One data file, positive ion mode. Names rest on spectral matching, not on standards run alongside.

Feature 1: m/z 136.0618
92.025 (123)
94.039 (42) [C4H4N3+ (loss of CH2N2)]
109.051 (87) [C4H5N4+ (loss of HCN)]
119.035 (1000) [C5H3N4+ (loss of NH3)]
120.039 (81)
136.061 (718) [C5H6N5+ precursor]
-> Level 2: Adenine | C5H5N5 | [M+H]+ | Nc1ncnc2[nH]cnc12. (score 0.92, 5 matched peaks). RT = 0.3 min

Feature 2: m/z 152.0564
61.015 (51)
80.026 (52)
107.036 (63) [C4H3N4+ (loss of CH3NO)]
110.035 (403) [C4H4N3O+ (loss of CH2N2)]
128.046 (123)
134.047 (70) [C5H4N5+ (loss of H2O)]
135.030 (1000) [C5H3N4O+ (loss of NH3)]
152.056 (416) [C5H6N5O+ precursor]
-> The ion is C5H6N5O+. Confidence 1.00. RT = 0.3 min

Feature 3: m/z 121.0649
77.040 (550)
78.045 (55)
81.033 (126) [C5H5O+ (loss of C3H4)]
91.055 (1000) [C7H7+ (loss of CH2O)]
92.057 (131)
93.070 (123) [C7H9+ (loss of CO)]
94.042 (310) [C6H6O+•]
95.050 (563) [C6H7O+ (loss of C2H2)]
102.048 (95)
103.054 (903) [C8H7+ (loss of H2O)]
104.058 (145)
105.045 (503)
106.049 (118)
119.049 (79)
121.063 (245)
-> The ion is C8H9O+. Confidence 1.00. RT = 0.4 min

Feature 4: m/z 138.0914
77.040 (146)
91.055 (494) [C7H7+ (loss of CH5NO)]
92.059 (49)
93.070 (131) [C7H9+ (loss of CH3NO)]
94.042 (42)
95.049 (144) [C6H7O+ (loss of C2H5N)]
102.047 (63)
103.055 (1000) [C8H7+ (loss of H2O + NH3)]
104.058 (96)
105.045 (238)
121.065 (614) [C8H9O+ (loss of NH3)]
122.068 (51)
-> Level 2: Tyramine | C8H11NO | [M+H]+ | NCCc1ccc(O)cc1 The isomer m-Tyramine (NCCc1cccc(O)c1) fits about as well. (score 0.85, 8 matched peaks). RT = 0.4 min

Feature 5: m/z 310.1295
70.067 (42)
103.054 (103) [C8H7+]
120.081 (1000) [C8H10N+ (loss of C7H10O6)]
121.085 (112)
130.064 (49)
131.050 (57) [C9H7O+ (loss of C6H13NO5)]
132.081 (111) [C9H10N+ (loss of C6H10O6)]
136.075 (89) [C8H10NO+ (loss of C7H10O5)]
149.061 (46) [C9H9O2+ (loss of C6H11NO4)]
165.056 (67)
166.086 (313) [C9H12NO2+ (loss of C6H8O4)]
167.089 (49)
182.084 (41)
213.121 (48)
246.112 (56) [C14H16NO3+ (loss of CH2O2 + H2O)]
264.122 (77) [C14H18NO4+ (loss of CH2O2)]
292.116 (48)
-> The ion is C15H20NO6+. Confidence 0.99. RT = 0.5 min

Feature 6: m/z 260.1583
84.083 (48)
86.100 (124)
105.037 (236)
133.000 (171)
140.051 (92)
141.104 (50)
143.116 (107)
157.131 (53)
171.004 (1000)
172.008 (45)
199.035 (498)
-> No annotation. RT = 0.6 min

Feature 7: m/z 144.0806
89.040 (41)
90.046 (37)
91.055 (210) [C7H7+ (loss of C3H3N)]
103.054 (81) [C8H7+ (loss of C2H3N)]
115.054 (696) [C9H7+ (loss of CH3N)]
116.060 (192)
117.059 (520)
118.065 (46)
127.054 (78) [C10H7+ (loss of NH3)]
128.051 (97)
129.055 (29)
142.065 (169)
144.080 (1000) [C10H10N+ precursor]
-> The ion is C10H10N+. Confidence 1.00. RT = 1.2 min

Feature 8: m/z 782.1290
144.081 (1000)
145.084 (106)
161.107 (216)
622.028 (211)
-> No annotation. RT = 1.2 min

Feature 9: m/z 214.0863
130.065 (87) [C9H8N+ (loss of C4H4O2)]
144.077 (53)
154.065 (293) [C11H8N+ (loss of C2H4O2)]
155.066 (63)
167.074 (345) [C12H9N+•]
168.080 (1000) [C12H10N+ (loss of CH2O2)]
169.086 (166)
196.076 (42) [C13H10NO+ (loss of H2O)]
-> Ion C13H12NO2+, likely [M+H]+ of C13H11NO2; structure open. Confidence 0.95. RT = 1.9 min.
Chance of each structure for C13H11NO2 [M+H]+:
- 5-(1H-indol-3-yl)penta-2,4-dienoic acid, O=C(O)C=CC=Cc1c[nH]c2ccccc12 0.05
- 2-(3H-pyrrolo[1,2-a]indol-3-yl)acetic acid, O=C(O)CC1C=Cn2c1cc1ccccc12 0.05
- none of these 0.90

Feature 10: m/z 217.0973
115.055 (122) [C9H7+ (loss of C3H6N2O2)]
142.065 (550) [C10H8N+ (loss of C2H5NO2)]
160.076 (41) [C10H10NO+ (loss of C2H3NO)]
170.060 (1000) [C11H8NO+ (loss of CH5NO)]
171.064 (87)
188.071 (215) [C11H10NO2+ (loss of CH3N)]
-> Ion C12H13N2O2+, likely [M+H]+ of C12H12N2O2; structure open. Confidence 0.93. RT = 2.5 min.
Chance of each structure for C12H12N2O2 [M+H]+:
- 2,3,4,5-tetrahydro-1H-pyrido[4,3-b]indole-6-carboxylic acid, O=C(O)c1cccc2c3c([nH]c12)CCNC3 0.10
- none of these 0.90

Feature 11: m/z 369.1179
119.049 (137) [C8H7O+]
147.043 (398) [C9H7O2+]
148.049 (57)
175.039 (920) [C10H7O3+ (loss of C7H14O6)]
176.044 (122)
207.065 (1000) [C11H11O4+ (loss of C6H10O5)]
208.065 (111)
-> The ion is C17H21O9+. Confidence 1.00. RT = 2.8 min

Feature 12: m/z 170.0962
115.054 (78) [C9H7+ (loss of C3H5N)]
128.061 (473) [C10H8+•]
129.065 (76)
130.065 (373) [C9H8N+ (loss of C3H4)]
141.070 (69) [C11H9+ (loss of CH3N)]
142.065 (83) [C10H8N+ (loss of C2H4)]
143.073 (107) [C10H9N+•]
152.062 (80)
153.070 (55) [C12H9+ (loss of NH3)]
154.065 (1000) [C11H8N+ (loss of CH4)]
155.072 (742)
156.076 (92)
167.073 (220)
168.081 (512)
170.096 (355) [C12H12N+ precursor]
-> The ion is C12H12N+. Confidence 1.00. RT = 3.0 min

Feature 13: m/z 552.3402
120.080 (50) [C8H10N+]
132.064 (60)
183.150 (143) [C10H19N2O+]
211.145 (226) [C11H19N2O2+]
213.119 (65) [C5H17N4O5+]
228.960 (48)
229.118 (1000) [C10H17N2O4+]
230.120 (110)
324.233 (107)
421.287 (49)
552.333 (129) [C27H46N5O7+ precursor]
-> Ion C27H46N5O7+, likely [M+H]+ of C27H45N5O7; structure open. Confidence 0.98. RT = 3.7 min

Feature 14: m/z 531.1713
127.039 (46) [C6H7O3+]
147.043 (69)
175.038 (255) [C10H7O3+]
207.065 (1000) [C11H11O4+]
208.068 (102)
-> The ion is C23H31O14+. Confidence 1.00. RT = 4.2 min

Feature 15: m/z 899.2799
175.039 (61) [C10H7O3+]
207.065 (1000) [C11H11O4+]
208.069 (123)
225.075 (85) [C11H13O5+]
351.106 (142) [C17H19O8+]
369.118 (436) [C17H21O9+]
370.120 (70)
-> The ion is C40H51O23+. Confidence 0.92. RT = 4.3 min

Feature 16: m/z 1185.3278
175.040 (50)
207.065 (1000) [C11H11O4+]
208.068 (104)
287.053 (67)
369.118 (163) [C17H21O9+]
-> The ion is C55H61O29+. Class: Flavonoids. Confidence 0.94. RT = 4.4 min

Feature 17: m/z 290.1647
129.072 (49)
130.064 (1000) [C9H8N+ (loss of C10H12N2)]
131.068 (126)
144.081 (561) [C10H10N+ (loss of C9H10N2)]
145.083 (61)
156.081 (293) [C11H10N+ (loss of C8H10N2)]
258.115 (43)
273.138 (160) [C19H17N2+ (loss of NH3)]
-> Ion C19H20N3+, likely [M+H]+ of C19H19N3; structure open. Class: Indoles and derivatives. Confidence 0.99. RT = 4.5 min

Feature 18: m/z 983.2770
207.065 (590) [C11H11O4+]
208.067 (119)
225.076 (47) [C11H13O5+]
351.109 (106) [C17H19O8+]
369.119 (258) [C17H21O9+]
370.123 (84)
537.161 (40)
759.213 (1000)
760.215 (334)
761.221 (116)
983.277 (236) [C45H52NaO23+ precursor]
-> Ion C45H52NaO23+, likely [M+Na]+ of C45H52O23; structure open. Class: Cinnamic acids and derivatives. Confidence 0.95. RT = 4.5 min.
Chance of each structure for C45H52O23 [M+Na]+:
- COc1cc(C=CC(=O)OC2OC(COC3OC(CO)C(O)C(O)C3OC(=O)C=Cc3cc(OC)c(O)c(OC)c3)C(O)C(O)C2OC(=O)C=Cc2cc(OC)c(O)c(OC)c2)cc(OC)c1O 0.45
- none of these 0.55

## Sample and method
Source given for the study: food metagenome
Mass spectrometer: maXis
Extract: ethanol-water (9:1)
Method: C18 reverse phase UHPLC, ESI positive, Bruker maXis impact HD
Setting: liquid
Material: Sauerkraut_cooked_NS_as_to_fat_added_in_cooking
Food category: food_source_plant
Project: GFOP - Food - Beverage - Data set 1
